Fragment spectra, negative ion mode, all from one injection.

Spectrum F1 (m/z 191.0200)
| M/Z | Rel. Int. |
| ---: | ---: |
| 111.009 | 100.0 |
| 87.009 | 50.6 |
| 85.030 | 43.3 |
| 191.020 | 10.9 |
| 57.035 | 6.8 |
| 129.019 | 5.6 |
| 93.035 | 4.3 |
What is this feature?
C6H8O7, seen as [M-H]-. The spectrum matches Citric acid, O=C(O)CC(O)(CC(=O)O)C(=O)O (MSI level 2). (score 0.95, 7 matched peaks). CE 27.5.
Peak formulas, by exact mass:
- 57.035 = C3H5O-
- 85.030 = C4H5O2-
- 87.009 = C3H3O3-
- 111.009 = C5H3O3- (CH4O4 lost)
- 129.019 = C5H5O4- (CH2O3 lost)
- 191.020 = precursor

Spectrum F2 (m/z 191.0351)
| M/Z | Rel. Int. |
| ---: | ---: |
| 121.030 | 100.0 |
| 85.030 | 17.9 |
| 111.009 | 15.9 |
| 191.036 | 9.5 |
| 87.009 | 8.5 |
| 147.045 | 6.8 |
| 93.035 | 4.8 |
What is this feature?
Likely formula C10H8O4 ([M-H]-, ion C10H7O4-). (p = 0.96). CE 27.5.
Peak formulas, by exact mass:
- 87.009 = C3H3O3-
- 93.035 = C6H5O- (C4H2O3 lost)
- 111.009 = C5H3O3- (C5H4O lost)
- 121.030 = C7H5O2- (C3H2O2 lost)
- 147.045 = C9H7O2- (CO2 lost)
- 191.036 = precursor

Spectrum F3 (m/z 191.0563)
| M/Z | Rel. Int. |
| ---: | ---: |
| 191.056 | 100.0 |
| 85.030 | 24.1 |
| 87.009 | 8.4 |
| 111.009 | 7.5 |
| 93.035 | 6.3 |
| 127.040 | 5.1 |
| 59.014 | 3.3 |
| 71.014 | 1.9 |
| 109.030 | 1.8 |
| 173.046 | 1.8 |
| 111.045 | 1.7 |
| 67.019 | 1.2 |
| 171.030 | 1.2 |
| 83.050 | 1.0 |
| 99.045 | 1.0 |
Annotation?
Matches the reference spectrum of Quinic acid. Formula C7H12O6, ion [M-H]-, structure O=C(O)C1(O)CC(O)C(O)C(O)C1. CE 27.5.
Peak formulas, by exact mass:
- 59.014 = C2H3O2- acetate or sugar cross-ring ion
- 67.019 = C4H3O-
- 71.014 = C3H3O2-
- 83.050 = C5H7O-
- 85.030 = C4H5O2-
- 87.009 = C3H3O3-
- 93.035 = C6H5O- (CH6O5 lost)
- 99.045 = C5H7O2- (C2H4O4 lost)
- 109.030 = C6H5O2- (CH6O4 lost)
- 111.045 = C6H7O2- (CH4O4 lost)
- 127.040 = C6H7O3- (CH2O2 + H2O lost)
- 173.046 = C7H9O5- (H2O lost)
- 191.056 = precursor

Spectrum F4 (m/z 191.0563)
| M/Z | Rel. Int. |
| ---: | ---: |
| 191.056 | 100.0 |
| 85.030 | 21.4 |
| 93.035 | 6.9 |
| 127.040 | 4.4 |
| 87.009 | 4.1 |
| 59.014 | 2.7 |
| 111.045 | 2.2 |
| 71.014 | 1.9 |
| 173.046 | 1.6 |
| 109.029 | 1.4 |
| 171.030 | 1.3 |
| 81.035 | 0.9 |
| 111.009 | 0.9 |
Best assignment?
C7H12O6, seen as [M-H]-. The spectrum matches Quinic acid, O=C(O)C1(O)CC(O)C(O)C(O)C1 (MSI level 2). A positional isomer or stereoisomer could give the same spectrum. CE 27.5.
Peak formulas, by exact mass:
- 59.014 = C2H3O2- acetate or sugar cross-ring ion
- 71.014 = C3H3O2-
- 81.035 = C5H5O-
- 85.030 = C4H5O2-
- 87.009 = C3H3O3-
- 93.035 = C6H5O- (CH6O5 lost)
- 109.029 = C6H5O2- (CH6O4 lost)
- 111.045 = C6H7O2- (CH4O4 lost)
- 127.040 = C6H7O3- (CH2O2 + H2O lost)
- 173.046 = C7H9O5- (H2O lost)
- 191.056 = precursor

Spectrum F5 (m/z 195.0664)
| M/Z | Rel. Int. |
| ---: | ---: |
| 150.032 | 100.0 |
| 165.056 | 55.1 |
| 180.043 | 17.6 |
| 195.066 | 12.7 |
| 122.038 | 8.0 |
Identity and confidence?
Likely formula C10H12O4 ([M-H]-, ion C10H11O4-). (p = 0.99). CE 27.5.
Candidates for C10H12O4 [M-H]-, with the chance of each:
- beta-Hydroxypropiovanillone, COc1cc(C(=O)CCO)ccc1O (34%)
- other (66%)
Peak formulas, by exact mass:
- 150.032 = C8H6O3-•
- 165.056 = C9H9O3- (CH2O lost)
- 180.043 = C9H8O4-•
- 195.066 = precursor

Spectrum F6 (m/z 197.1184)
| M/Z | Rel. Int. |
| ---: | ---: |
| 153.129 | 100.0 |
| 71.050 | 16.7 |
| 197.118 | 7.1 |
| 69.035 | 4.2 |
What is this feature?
The ion is C11H17O3-. (p = 1.00). CE 27.5.
Peak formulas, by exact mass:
- 69.035 = C4H5O-
- 71.050 = C4H7O-
- 153.129 = C10H17O- (CO2 lost)
- 197.118 = precursor

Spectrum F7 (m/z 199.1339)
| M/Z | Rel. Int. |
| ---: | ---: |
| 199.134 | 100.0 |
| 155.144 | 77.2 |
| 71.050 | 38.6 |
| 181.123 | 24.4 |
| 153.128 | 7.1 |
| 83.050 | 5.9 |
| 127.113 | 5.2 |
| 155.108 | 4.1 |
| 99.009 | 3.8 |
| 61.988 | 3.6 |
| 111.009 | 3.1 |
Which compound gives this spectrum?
The ion is C11H19O3-. (p = 1.00). CE 27.5.
Peak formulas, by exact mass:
- 71.050 = C4H7O-
- 83.050 = C5H7O-
- 99.009 = C4H3O3-
- 127.113 = C8H15O- (C3H4O2 lost)
- 153.128 = C10H17O- (CH2O2 lost)
- 155.108 = C9H15O2- (C2H4O lost)
- 155.144 = C10H19O- (CO2 lost)
- 181.123 = C11H17O2- (H2O lost)
- 199.134 = precursor

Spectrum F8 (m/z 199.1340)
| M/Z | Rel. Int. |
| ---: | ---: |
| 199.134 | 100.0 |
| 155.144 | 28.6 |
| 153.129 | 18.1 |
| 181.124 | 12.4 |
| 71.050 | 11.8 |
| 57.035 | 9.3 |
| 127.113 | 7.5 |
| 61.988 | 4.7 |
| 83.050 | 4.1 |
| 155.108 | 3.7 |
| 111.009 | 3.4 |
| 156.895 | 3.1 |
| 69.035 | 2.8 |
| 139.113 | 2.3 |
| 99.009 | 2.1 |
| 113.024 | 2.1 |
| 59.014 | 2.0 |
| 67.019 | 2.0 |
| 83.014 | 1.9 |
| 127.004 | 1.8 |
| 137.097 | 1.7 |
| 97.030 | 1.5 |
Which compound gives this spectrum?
The ion is C11H19O3-. (p = 1.00). CE 27.5.
Peak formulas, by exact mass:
- 57.035 = C3H5O-
- 59.014 = C2H3O2-
- 67.019 = C4H3O-
- 69.035 = C4H5O-
- 71.050 = C4H7O-
- 83.014 = C4H3O2-
- 83.050 = C5H7O-
- 97.030 = C5H5O2-
- 99.009 = C4H3O3-
- 113.024 = C5H5O3- (C6H14 lost)
- 127.113 = C8H15O- (C3H4O2 lost)
- 137.097 = C9H13O- (C2H6O2 lost)
- 139.113 = C9H15O- (C2H4O2 lost)
- 153.129 = C10H17O- (CH2O2 lost)
- 155.108 = C9H15O2- (C2H4O lost)
- 155.144 = C10H19O- (CO2 lost)
- 181.124 = C11H17O2- (H2O lost)
- 199.134 = precursor

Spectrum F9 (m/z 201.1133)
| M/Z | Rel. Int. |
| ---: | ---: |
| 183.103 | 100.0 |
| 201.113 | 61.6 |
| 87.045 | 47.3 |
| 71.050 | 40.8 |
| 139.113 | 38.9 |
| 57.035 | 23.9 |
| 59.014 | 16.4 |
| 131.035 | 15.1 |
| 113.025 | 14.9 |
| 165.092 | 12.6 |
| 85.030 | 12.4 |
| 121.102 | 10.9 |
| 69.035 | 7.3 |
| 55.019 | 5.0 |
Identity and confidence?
Likely formula C10H18O4 ([M-H]-, ion C10H17O4-). (p = 0.97). CE 27.5.
Peak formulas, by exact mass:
- 55.019 = C3H3O-
- 57.035 = C3H5O-
- 59.014 = C2H3O2-
- 69.035 = C4H5O-
- 71.050 = C4H7O-
- 85.030 = C4H5O2-
- 87.045 = C4H7O2-
- 113.025 = C5H5O3- (C5H12O lost)
- 121.102 = C9H13- (CH4O4 lost)
- 131.035 = C5H7O4- (C5H10 lost)
- 139.113 = C9H15O- (CH2O3 lost)
- 165.092 = C10H13O2- (2 H2O lost)
- 183.103 = C10H15O3- (H2O lost)
- 201.113 = precursor

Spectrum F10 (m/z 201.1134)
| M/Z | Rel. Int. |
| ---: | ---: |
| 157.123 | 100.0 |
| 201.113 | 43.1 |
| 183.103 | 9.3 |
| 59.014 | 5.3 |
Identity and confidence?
Likely formula C10H18O4 ([M-H]-, ion C10H17O4-). (p = 0.99). CE 27.5.
Peak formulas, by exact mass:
- 59.014 = C2H3O2-
- 157.123 = C9H17O2- (CO2 lost)
- 183.103 = C10H15O3- (H2O lost)
- 201.113 = precursor

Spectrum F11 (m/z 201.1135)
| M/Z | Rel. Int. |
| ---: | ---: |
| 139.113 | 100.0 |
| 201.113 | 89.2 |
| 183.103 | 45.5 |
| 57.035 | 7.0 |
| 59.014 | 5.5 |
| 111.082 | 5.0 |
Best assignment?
Level 2: Sebacic acid | C10H18O4 | [M-H]- | O=C(O)CCCCCCCCC(=O)O Shorthand FA 10:1;O2. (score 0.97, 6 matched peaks). CE 27.5.
Peak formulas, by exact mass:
- 57.035 = C3H5O-
- 111.082 = C7H11O- (C3H6O3 lost)
- 139.113 = C9H15O- (CH2O3 lost)
- 183.103 = C10H15O3- (H2O lost)
- 201.113 = precursor

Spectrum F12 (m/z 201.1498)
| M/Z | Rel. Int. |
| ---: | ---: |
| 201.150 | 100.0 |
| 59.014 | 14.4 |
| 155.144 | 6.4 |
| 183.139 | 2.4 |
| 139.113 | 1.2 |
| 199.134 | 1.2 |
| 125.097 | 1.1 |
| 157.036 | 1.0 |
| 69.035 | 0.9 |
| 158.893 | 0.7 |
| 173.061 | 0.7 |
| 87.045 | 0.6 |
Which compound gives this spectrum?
The ion is C11H21O3-. (p = 1.00). CE 27.5.
Peak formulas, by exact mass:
- 59.014 = C2H3O2-
- 69.035 = C4H5O-
- 87.045 = C4H7O2-
- 125.097 = C8H13O- (C3H8O2 lost)
- 139.113 = C9H15O- (C2H6O2 lost)
- 155.144 = C10H19O- (CH2O2 lost)
- 183.139 = C11H19O2- (H2O lost)
- 201.150 = precursor

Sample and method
Organism listed for the study: Ilex latifolia
Mass spectrometer: Q Exactive
Project: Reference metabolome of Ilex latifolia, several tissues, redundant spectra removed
